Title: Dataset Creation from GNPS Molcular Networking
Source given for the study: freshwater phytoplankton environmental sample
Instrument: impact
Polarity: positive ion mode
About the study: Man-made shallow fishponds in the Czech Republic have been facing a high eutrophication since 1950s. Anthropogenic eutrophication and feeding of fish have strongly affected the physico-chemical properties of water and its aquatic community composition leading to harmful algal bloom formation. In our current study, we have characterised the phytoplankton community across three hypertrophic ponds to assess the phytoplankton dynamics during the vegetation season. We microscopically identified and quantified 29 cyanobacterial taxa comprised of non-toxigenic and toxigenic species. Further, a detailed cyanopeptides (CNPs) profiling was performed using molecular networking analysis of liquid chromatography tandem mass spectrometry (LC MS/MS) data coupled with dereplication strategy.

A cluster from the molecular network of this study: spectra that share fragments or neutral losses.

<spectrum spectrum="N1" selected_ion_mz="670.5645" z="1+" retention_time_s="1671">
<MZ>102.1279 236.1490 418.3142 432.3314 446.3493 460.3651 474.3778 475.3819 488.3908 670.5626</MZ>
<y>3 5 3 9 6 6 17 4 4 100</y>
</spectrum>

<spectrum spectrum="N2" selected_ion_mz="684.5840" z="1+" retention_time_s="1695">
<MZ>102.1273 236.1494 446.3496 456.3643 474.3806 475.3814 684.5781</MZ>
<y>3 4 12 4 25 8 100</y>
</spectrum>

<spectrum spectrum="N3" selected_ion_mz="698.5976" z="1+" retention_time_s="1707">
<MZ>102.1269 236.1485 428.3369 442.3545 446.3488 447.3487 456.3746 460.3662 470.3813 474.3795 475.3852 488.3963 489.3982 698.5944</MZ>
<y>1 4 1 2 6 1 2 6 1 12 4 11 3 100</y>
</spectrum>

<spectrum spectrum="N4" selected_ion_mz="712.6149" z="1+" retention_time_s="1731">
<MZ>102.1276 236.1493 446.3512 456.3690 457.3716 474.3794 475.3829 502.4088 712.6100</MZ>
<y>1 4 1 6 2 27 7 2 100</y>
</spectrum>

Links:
N1 to N3: +28.0331, +C2H4
N3 to N4: +14.0173, +CH2
N2 to N3: +14.0135, +CH2

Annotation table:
N1: Best ion formula, uncertain: C39H76NO7+.
N3: Likely formula C41H79NO7 ([M+H]+, ion C41H80NO7+). Class: Glycerolipids. (p = 0.95)
N4: Likely formula C42H81NO7 ([M+H]+, ion C42H82NO7+). Class: Glycerolipids. (p = 0.94)
N2: Likely formula C40H77NO7 ([M+H]+, ion C40H78NO7+). Class: Glycerolipids.
